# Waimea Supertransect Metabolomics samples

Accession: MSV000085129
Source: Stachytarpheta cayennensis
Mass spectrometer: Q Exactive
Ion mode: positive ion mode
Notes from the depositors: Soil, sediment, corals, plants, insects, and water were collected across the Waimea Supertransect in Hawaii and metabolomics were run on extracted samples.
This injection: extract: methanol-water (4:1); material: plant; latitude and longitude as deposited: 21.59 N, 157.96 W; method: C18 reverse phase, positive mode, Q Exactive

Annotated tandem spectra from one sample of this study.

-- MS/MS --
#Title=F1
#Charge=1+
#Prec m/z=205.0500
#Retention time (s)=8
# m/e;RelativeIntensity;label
91.0547;21;C7H7+
95.0861;6;
107.0859;2;
119.0493;22;C8H7O+ (loss of C3H2O3)
119.0858;2;
123.0809;3;
135.0795;2;
137.0959;2;
147.0439;100;C9H7O2+ (loss of C2H2O2)
149.0958;3;
151.0757;2;
165.0545;29;
175.0388;71;C10H7O3+ (loss of CH2O)
179.0699;5;
189.0549;3;
189.1279;3;
189.1641;3;
193.0494;67;
-> Composition C11H9O4+; not identified further. (p = 0.98)

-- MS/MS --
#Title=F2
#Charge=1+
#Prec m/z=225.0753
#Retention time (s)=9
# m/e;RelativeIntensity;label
81.0704;5;C6H9+
91.0546;7;C7H7+
93.0703;5;C7H9+
95.0495;8;C6H7O+
109.0649;9;C7H9O+
119.0491;10;C8H7O+
121.0648;9;C8H9O+
123.0442;18;C7H7O2+
133.0284;14;C8H5O2+ (loss of C3H8O3)
137.0598;18;C8H9O2+ (loss of C3H4O3)
147.0438;31;C9H7O2+ (loss of C2H6O3)
149.0597;29;C9H9O2+ (loss of C2H4O3)
151.0388;54;C8H7O3+ (loss of C3H6O2)
165.0545;40;C9H9O3+ (loss of C2H4O2)
175.0389;23;C10H7O3+ (loss of CH6O2)
179.0702;5;C10H11O3+ (loss of CH2O2)
183.0648;4;C9H11O4+ (loss of C2H2O)
193.0493;100;C10H9O4+ (loss of CH4O)
207.0654;6;C11H11O4+ (loss of H2O)
211.0599;81;C10H11O5+ (loss of CH2)
211.0800;4;
225.0760;9;C11H13O5+ (precursor)
-> Ion C11H13O5+, likely [M+H]+ of C11H12O5; structure open. (p = 0.88).
Possible structures for C11H12O5 [M+H]+ (probability): Elenolide, CC=C(C=O)C1CC(=O)OC=C1C(=O)OC: 9% | COC(=O)C1=COC2OC(=O)C3CCC1C23: 7% | CC=C1C(=O)OC2CC1C(C(=O)OC)=CO2: 5% | 4-[3-(methoxymethyl)furan-2-yl]oxane-2,6-dione, COCc1ccoc1C1CC(=O)OC(=O)C1: 4% | other: 75%

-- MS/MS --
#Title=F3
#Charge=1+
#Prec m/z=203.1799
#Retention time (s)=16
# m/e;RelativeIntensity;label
81.0704;30;C6H9+
89.9403;17;
91.0546;6;C7H7+
93.0704;15;C7H9+
95.0859;59;C7H11+
105.0701;30;C8H9+ (loss of C7H14)
105.9348;6;
107.0858;40;C8H11+ (loss of C7H12)
107.9506;10;
109.1014;36;C8H13+ (loss of C7H10)
113.9638;8;
119.0856;32;C9H11+ (loss of C6H12)
121.1013;15;C9H13+ (loss of C6H10)
123.1169;7;C9H15+ (loss of C6H8)
128.9507;23;
130.9663;15;
133.1010;26;C10H13+ (loss of C5H10)
147.1167;53;C11H15+ (loss of C4H8)
148.9771;10;
161.1324;17;C12H17+ (loss of C3H6)
175.1480;12;C13H19+ (loss of C2H4)
203.1792;100;C15H23+ (precursor)
-> Composition C15H23+; not identified further. (p = 1.00)

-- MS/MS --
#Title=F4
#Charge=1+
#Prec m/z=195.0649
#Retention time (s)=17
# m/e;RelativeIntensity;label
79.0547;22;C6H7+
81.0703;6;C6H9+
91.0545;5;C7H7+
93.0703;14;C7H9+
95.0498;6;C6H7O+
97.0652;19;C6H9O+ (loss of C4H2O3)
105.0702;5;C8H9+ (loss of C2H2O4)
107.0494;27;C7H7O+ (loss of C3H4O3)
107.0857;10;C8H11+ (loss of C2O4)
117.0701;4;
121.0648;28;C8H9O+ (loss of C2H2O3)
125.0598;10;C7H9O2+ (loss of C3H2O2)
135.0440;100;C8H7O2+ (loss of C2H4O2)
135.0801;14;
139.0751;6;C8H11O2+ (loss of C2O2)
149.0596;47;C9H9O2+ (loss of CH2O2)
153.0544;6;C8H9O3+ (loss of C2H2O)
163.0387;33;C9H7O3+ (loss of CH4O)
167.0701;15;C9H11O3+ (loss of CO)
177.0545;30;C10H9O3+ (loss of H2O)
181.0493;11;C9H9O4+ (loss of CH2)
195.0649;20;C10H11O4+ (precursor)
-> Composition C10H11O4+; not identified further. (p = 1.00)

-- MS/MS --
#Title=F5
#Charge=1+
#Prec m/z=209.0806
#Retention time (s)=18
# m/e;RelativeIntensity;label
79.0548;2;
91.0546;6;C7H7+
93.0702;13;C7H9+
95.0496;3;
103.0545;3;
105.0701;4;C8H9+
107.0493;8;C7H7O+
121.0649;27;C8H9O+ (loss of C3H4O3)
131.0491;19;C9H7O+ (loss of C2H6O3)
133.0648;4;C9H9O+ (loss of C2H4O3)
134.0362;4;
135.0439;16;C8H7O2+ (loss of C3H6O2)
148.0516;2;
149.0595;100;C9H9O2+ (loss of C2H4O2)
159.0438;22;C10H7O2+ (loss of CH6O2)
177.0544;96;C10H9O3+ (loss of CH4O)
185.9276;2;
191.0700;25;C11H11O3+ (loss of H2O)
195.0650;38;C10H11O4+ (loss of CH2)
209.0806;26;C11H13O4+ (precursor)
-> Composition C11H13O4+; not identified further. (p = 1.00)

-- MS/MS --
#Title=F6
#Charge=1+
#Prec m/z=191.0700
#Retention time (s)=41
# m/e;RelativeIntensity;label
77.0390;3;
79.0547;3;
91.0546;3;
95.0495;4;C6H7O+ (loss of C5H4O2)
103.0545;6;C8H7+ (loss of C3H4O3)
119.0856;7;C9H11+ (loss of C2O3)
128.9507;4;
131.0491;22;C9H7O+ (loss of C2H4O2)
132.0569;3;
135.0803;3;
149.0596;2;
159.0438;100;C10H7O2+ (loss of CH4O)
191.0700;70;C11H11O3+ (precursor)
-> Composition C11H11O3+; not identified further. (p = 1.00)

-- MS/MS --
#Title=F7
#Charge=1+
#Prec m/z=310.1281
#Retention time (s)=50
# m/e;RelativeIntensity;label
85.0289;2;C4H5O2+
87.0445;25;C4H7O2+
132.1022;1;C6H14NO2+
136.0759;1;
148.0758;1;C9H10NO+
174.0549;14;C10H8NO2+
178.0862;1;C10H12NO2+
188.0710;2;C11H10NO2+
192.0650;9;C10H10NO3+
206.0809;12;C11H12NO3+
213.1227;2;
224.0913;27;C11H14NO4+ (loss of C4H6O2)
278.1023;7;C14H16NO5+ (loss of CH4O)
292.1162;3;
310.1282;100;C15H20NO6+ (precursor)
-> Ion C15H20NO6+, likely [M+H]+ of C15H19NO6; structure open. (p = 0.72)

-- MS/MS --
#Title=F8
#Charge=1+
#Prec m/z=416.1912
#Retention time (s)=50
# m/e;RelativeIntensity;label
76.8890;3;
85.0287;6;C4H5O2+
87.0269;5;
91.8678;4;
125.0601;13;C7H9O2+
149.0596;100;C9H9O2+
153.0544;76;C8H9O3+
153.9330;5;
177.0550;10;C10H9O3+
181.0222;3;
187.9741;3;
195.0650;92;C10H11O4+
237.8312;4;
416.1902;53;C19H30NO9+ (precursor)
-> Composition C19H30NO9+; not identified further. (p = 0.94)

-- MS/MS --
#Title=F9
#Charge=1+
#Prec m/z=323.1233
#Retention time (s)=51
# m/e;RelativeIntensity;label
84.0448;4;
85.0290;7;C4H5O2+
98.0605;3;
98.9757;5;
102.0552;5;C4H8NO2+
116.0710;2;
116.9637;2;
130.0499;100;C5H8NO3+
142.9383;4;
158.9966;5;
166.1331;2;
176.0705;2;
194.0811;38;C10H12NO3+
203.0533;2;
206.9587;3;
208.0979;2;
212.9993;2;
288.1836;2;
304.9259;2;
323.1244;16;C15H19N2O6+ (precursor)
-> Composition C15H19N2O6+; not identified further. Class: Carboxylic acids and derivatives. (p = 0.99)

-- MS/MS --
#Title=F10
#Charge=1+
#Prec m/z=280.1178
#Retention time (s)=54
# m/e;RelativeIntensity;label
87.0445;27;C4H7O2+
132.0808;1;
151.0384;1;
158.0600;2;C10H8NO+
162.0546;1;
174.9917;2;
176.0704;15;C10H10NO2+
193.0018;1;
194.0810;42;C10H12NO3+ (loss of C4H6O2)
197.9612;1;
248.0918;2;
262.1072;2;C14H16NO4+ (loss of H2O)
280.1175;100;C14H18NO5+ (precursor)
-> Composition C14H18NO5+; not identified further. (p = 0.99)

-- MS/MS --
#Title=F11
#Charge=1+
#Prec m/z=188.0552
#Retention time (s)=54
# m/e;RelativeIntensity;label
84.0449;3;
87.0081;3;
102.0553;10;C4H8NO2+ (loss of C3H2O3)
114.0551;21;C5H8NO2+ (loss of C2H2O3)
142.0498;100;C6H8NO3+ (loss of CH2O2)
170.0446;27;C7H8NO4+ (loss of H2O)
-> Composition C7H10NO5+; not identified further. Class: Carboxylic acids and derivatives. (p = 0.99).
Possible structures for C7H9NO5 [M+H]+ (probability): Macpca, O=C(O)CC(=O)NC1(C(=O)O)CC1: 22% | other: 78%

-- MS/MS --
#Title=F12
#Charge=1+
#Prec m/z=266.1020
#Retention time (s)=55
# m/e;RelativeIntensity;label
98.9756;2;
120.0445;10;C7H6NO+
148.0392;11;C8H6NO2+
152.0704;20;C8H10NO2+
162.0547;23;C9H8NO2+
164.0705;4;C9H10NO2+
187.9400;3;
190.0492;4;C10H8NO3+ (loss of C3H8O2)
192.0652;19;C10H10NO3+ (loss of C3H6O2)
194.0813;4;C10H12NO3+ (loss of C3H4O2)
196.0966;57;C10H14NO3+ (loss of C3H2O2)
196.9732;5;
205.9500;2;
206.0810;45;C11H12NO3+ (loss of C2H4O2)
222.0765;4;C11H12NO4+ (loss of C2H4O)
222.1124;3;
224.0914;90;C11H14NO4+ (loss of C2H2O)
234.0758;7;C12H12NO4+ (loss of CH4O)
237.9080;3;
238.1070;100;C12H16NO4+ (loss of CO)
248.0915;3;
266.1019;78;C13H16NO5+ (precursor)
-> Ion C13H16NO5+, likely [M+H]+ of C13H15NO5; structure open. (p = 0.71)

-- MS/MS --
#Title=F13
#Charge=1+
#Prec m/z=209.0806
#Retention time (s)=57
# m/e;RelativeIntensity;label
79.0548;3;
84.9602;4;
91.0547;5;C7H7+
93.0703;10;C7H9+
95.0495;2;
103.0545;3;
105.0701;4;C8H9+
107.0494;8;C7H7O+
121.0649;27;C8H9O+ (loss of C3H4O3)
131.0491;23;C9H7O+ (loss of C2H6O3)
133.0646;4;C9H9O+ (loss of C2H4O3)
134.0361;5;
135.0439;20;C8H7O2+ (loss of C3H6O2)
148.0517;3;
149.0596;95;C9H9O2+ (loss of C2H4O2)
159.0438;16;C10H7O2+ (loss of CH6O2)
177.0544;100;C10H9O3+ (loss of CH4O)
191.0701;17;C11H11O3+ (loss of H2O)
195.0650;47;C10H11O4+ (loss of CH2)
209.0807;23;C11H13O4+ (precursor)
-> Composition C11H13O4+; not identified further. (p = 1.00)

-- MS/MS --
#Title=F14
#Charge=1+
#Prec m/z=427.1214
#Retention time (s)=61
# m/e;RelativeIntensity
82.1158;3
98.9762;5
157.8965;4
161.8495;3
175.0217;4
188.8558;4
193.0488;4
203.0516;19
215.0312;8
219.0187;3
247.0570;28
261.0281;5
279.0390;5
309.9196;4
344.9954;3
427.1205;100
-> Not annotated.

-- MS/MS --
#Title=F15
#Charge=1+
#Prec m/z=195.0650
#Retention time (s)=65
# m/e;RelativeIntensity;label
79.0547;29;C6H7+
91.0549;4;C7H7+
93.0703;8;
95.0495;10;C6H7O+
97.0648;8;
107.0494;50;C7H7O+ (loss of C3H4O3)
107.0860;5;
117.0698;9;
121.0285;5;C7H5O2+ (loss of C3H6O2)
121.0647;11;C8H9O+ (loss of C2H2O3)
125.0598;6;C7H9O2+ (loss of C3H2O2)
135.0439;100;C8H7O2+ (loss of C2H4O2)
135.0798;7;
136.0477;4;
149.0593;22;C9H9O2+ (loss of CH2O2)
153.0545;8;C8H9O3+ (loss of C2H2O)
163.0387;98;C9H7O3+ (loss of CH4O)
167.0700;16;C9H11O3+ (loss of CO)
176.9719;7;
177.0542;19;C10H9O3+ (loss of H2O)
181.0500;5;C9H9O4+ (loss of CH2)
195.0648;16;C10H11O4+ (precursor)
-> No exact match. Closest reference: Vanylglycol, COc1cc(C(O)CO)ccc1O ([M+H-H2O]+ 167.0703), shifted by +27.9949 (+CO). (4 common, 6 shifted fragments) That gives C10H11O4+. The scaffold is a hypothesis.

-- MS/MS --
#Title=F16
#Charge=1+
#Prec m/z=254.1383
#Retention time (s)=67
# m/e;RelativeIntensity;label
84.9601;2;
90.9772;3;
91.0548;2;
93.0339;3;
111.0443;5;C6H7O2+
119.0496;2;
125.0598;18;C7H9O2+
149.0596;100;C9H9O2+
153.0545;99;C8H9O3+
177.0544;8;C10H9O3+ (loss of C3H11NO)
195.0650;74;C10H11O4+ (loss of C3H9N)
212.9464;3;
254.1383;40;C13H20NO4+ (precursor)
-> Composition C13H20NO4+; not identified further. (p = 0.99)

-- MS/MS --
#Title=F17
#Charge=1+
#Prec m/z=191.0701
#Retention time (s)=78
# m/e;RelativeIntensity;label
77.0391;2;C6H5+
79.0547;3;C6H7+
91.0546;3;C7H7+
95.0495;4;C6H7O+ (loss of C5H4O2)
103.0545;6;C8H7+ (loss of C3H4O3)
119.0856;7;C9H11+ (loss of C2O3)
131.0491;22;C9H7O+ (loss of C2H4O2)
132.0569;3;
135.0803;3;C9H11O+ (loss of C2O2)
149.0596;3;C9H9O2+ (loss of C2H2O)
159.0439;100;C10H7O2+ (loss of CH4O)
191.0700;70;C11H11O3+ (precursor)
-> Level 3: related to the [M+H-H2O]+ ion of Sinapyl alcohol, COc1cc(C=CCO)cc(OC)c1O, with -H2 (-2.0157 Da). 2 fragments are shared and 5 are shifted. Ion formula C11H11O3+. The link is tentative.

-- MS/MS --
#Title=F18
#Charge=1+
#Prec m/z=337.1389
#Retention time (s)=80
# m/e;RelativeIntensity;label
84.0448;5;C4H6NO+
85.0289;10;C4H5O2+
102.0554;7;C4H8NO2+
130.0499;83;C5H8NO3+
161.0185;3;
190.0859;8;C11H12NO2+
208.0966;100;C11H14NO3+
320.1124;4;
337.1389;20;C16H21N2O6+ (precursor)
-> Best ion formula, uncertain: C16H21N2O6+. Class: Carboxylic acids and derivatives. (p = 0.81)

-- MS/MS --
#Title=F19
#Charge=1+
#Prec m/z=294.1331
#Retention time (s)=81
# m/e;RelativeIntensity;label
87.0445;21;C4H7O2+
158.0598;10;C10H8NO+
176.0703;2;
190.0860;17;C11H12NO2+
208.0965;50;C11H14NO3+ (loss of C4H6O2)
294.1330;100;C15H20NO5+ (precursor)
-> Composition C15H20NO5+; not identified further. (p = 0.98)

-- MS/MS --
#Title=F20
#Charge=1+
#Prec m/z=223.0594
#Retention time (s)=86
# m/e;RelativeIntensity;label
79.0548;14;C6H7+
95.0497;6;C6H7O+
107.0495;15;C7H7O+
121.0282;21;C7H5O2+
135.0440;54;C8H7O2+ (loss of C3H4O3)
145.0283;10;C9H5O2+ (loss of C2H6O3)
149.0232;78;C8H5O3+ (loss of C3H6O2)
149.0594;6;C9H9O2+ (loss of C2H2O3)
158.9701;7;
163.0388;100;C9H7O3+ (loss of C2H4O2)
163.0590;7;
167.0701;9;C9H11O3+ (loss of C2O2)
176.9812;16;
177.0545;16;C10H9O3+ (loss of CH2O2)
181.0494;26;C9H9O4+ (loss of C2H2O)
191.0340;45;C10H7O4+ (loss of CH4O)
191.0532;22;
195.0652;21;C10H11O4+ (loss of CO)
199.9962;14;
205.0504;6;C11H9O4+ (loss of H2O)
209.0450;11;C10H9O5+ (loss of CH2)
223.0596;30;C11H11O5+ (precursor)
-> Composition C11H11O5+; not identified further. (p = 0.96).
Possible structures (probability): COC(=O)C1=COC(=O)C2C(C=O)=CCC12 as [M+H]+: 6% | COC(=O)C1=COC(O)C2C(CO)=CC(=O)C12 as [M+H-H2O]+: 4% | other: 90%

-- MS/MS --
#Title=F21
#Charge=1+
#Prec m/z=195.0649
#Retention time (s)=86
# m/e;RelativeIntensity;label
77.0392;3;
79.0548;22;C6H7+
91.0547;2;C7H7+
95.0495;6;C6H7O+
107.0494;40;C7H7O+ (loss of C3H4O3)
121.0283;4;C7H5O2+ (loss of C3H6O2)
121.0650;3;C8H9O+ (loss of C2H2O3)
135.0440;89;C8H7O2+ (loss of C2H4O2)
137.0597;3;C8H9O2+ (loss of C2H2O2)
149.0596;5;C9H9O2+ (loss of CH2O2)
153.0544;3;C8H9O3+ (loss of C2H2O)
163.0388;100;C9H7O3+ (loss of CH4O)
167.0701;15;C9H11O3+ (loss of CO)
177.0545;6;C10H9O3+ (loss of H2O)
195.0651;7;C10H11O4+ (precursor)
-> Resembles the [M+H-H2O]+ spectrum of Vanylglycol (COc1cc(C(O)CO)ccc1O, m/z 167.0703); the precursor differs by +CO. 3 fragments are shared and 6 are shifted. Ion formula C10H11O4+. Treat the relationship as a lead only. Possibly an in-source product of F20.

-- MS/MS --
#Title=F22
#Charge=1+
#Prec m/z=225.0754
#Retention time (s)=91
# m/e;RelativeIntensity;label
79.0547;3;
81.0704;5;C6H9+
91.0546;6;C7H7+
95.0494;2;
104.9926;4;
109.0651;17;C7H9O+
119.0494;6;C8H7O+
121.0650;5;C8H9O+
123.0440;6;C7H7O2+
137.0596;22;C8H9O2+ (loss of C3H4O3)
147.0439;16;C9H7O2+ (loss of C2H6O3)
151.0385;2;
165.0545;75;C9H9O3+ (loss of C2H4O2)
175.0388;17;C10H7O3+ (loss of CH6O2)
179.0703;4;
189.0545;2;
193.0494;100;C10H9O4+ (loss of CH4O)
207.0651;26;C11H11O4+ (loss of H2O)
211.0600;5;C10H11O5+ (loss of CH2)
225.0750;2;C11H13O5+ (precursor)
-> Ion C11H13O5+, likely [M+H]+ of C11H12O5; structure open. (p = 0.86).
Possible structures for C11H12O5 [M+H]+ (probability): COC1OC(=O)c2c(O)c(C)c(O)c(C)c21 (in silico): 7% | COC(=O)C1=COC2OCC34OC3CC1C24: 6% | COC(=O)c1c(C)cc(=O)c(O)c(O)c1C: 4% | other: 83%

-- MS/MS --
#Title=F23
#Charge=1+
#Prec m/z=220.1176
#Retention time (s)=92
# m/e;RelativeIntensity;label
85.0654;8;C5H9O+
86.0968;4;C5H12N+
87.0809;2;C5H11O+
90.0554;100;C3H8NO2+
95.0494;4;C6H7O+
98.0239;10;C4H4NO2+
103.0757;6;C5H11O2+ from *C(O)C(C)(C)CO
116.0343;16;C4H6NO3+ from *C(=O)NCCC(=O)O
124.0756;18;C7H10NO+ (loss of C2H8O4)
130.0866;2;
142.0861;9;C7H12NO2+ (loss of C2H6O3)
145.9664;3;
149.9610;3;
156.1028;2;C8H14NO2+ (loss of CH2O2 + H2O)
160.0968;2;C7H14NO3+ from *CNC(=O)C(O)C(C)(C)CO
166.0860;3;C9H12NO2+ (loss of 3 H2O)
174.1119;4;C8H16NO3+ (loss of CH2O2)
178.9930;3;
184.0964;31;C9H14NO3+ (loss of 2 H2O)
202.1070;40;C9H16NO4+ (loss of H2O)
220.1171;37;C9H18NO5+ (precursor)
-> C9H17NO5, seen as [M+H]+. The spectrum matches pantothenic acid, CC(C)(CO)C(O)C(=O)NCCC(=O)O (MSI level 2). A positional isomer or stereoisomer could give the same spectrum. Compound class: Organic oxygen compounds > Organooxygen compounds.

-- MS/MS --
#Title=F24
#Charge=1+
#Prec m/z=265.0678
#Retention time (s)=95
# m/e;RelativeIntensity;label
98.9757;18;
110.9753;3;
116.9860;4;
144.9808;11;
153.9317;4;
158.9962;19;
162.9906;3;
170.9958;5;
177.0071;2;
189.0067;2;
205.0024;2;
215.0311;37;
219.0621;5;C10H12NaO4+ (loss of CH2O2)
229.0468;21;
237.0273;2;
247.0573;100;C11H12NaO5+ (loss of H2O)
265.0676;52;C11H14NaO6+ (precursor)
-> Ion C11H14NaO6+, likely [M+Na]+ of C11H14O6; structure open. (p = 0.95).
Possible structures for C11H14O6 [M+Na]+ (probability): COC(=O)C1=COC(O)C2C(C)=CC(O)C12O: 11% | COC(=O)C1=COC(O)C2C1C=CC2(O)CO: 6% | COC(=O)C1=COC(O)=C2C(C)(O)CCC12O: 4% | COC(=O)C1=COC(O)C2C(CO)=CCC12O (in silico): 4% | other: 75%

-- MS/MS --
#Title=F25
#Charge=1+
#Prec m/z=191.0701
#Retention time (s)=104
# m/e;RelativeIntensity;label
77.0390;2;C6H5+
79.0547;3;C6H7+
91.0546;3;C7H7+
95.0495;4;C6H7O+ (loss of C5H4O2)
103.0545;6;C8H7+ (loss of C3H4O3)
119.0856;7;C9H11+ (loss of C2O3)
131.0490;22;C9H7O+ (loss of C2H4O2)
132.0568;3;
135.0804;3;C9H11O+ (loss of C2O2)
149.0596;3;C9H9O2+ (loss of C2H2O)
159.0438;100;C10H7O2+ (loss of CH4O)
191.0700;67;C11H11O3+ (precursor)
-> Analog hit: Sinapyl alcohol | COc1cc(C=CCO)cc(OC)c1O | [M+H-H2O]+ | delta -2.0157 | -H2. 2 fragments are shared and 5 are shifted. Ion formula C11H11O3+. Treat the relationship as a lead only.
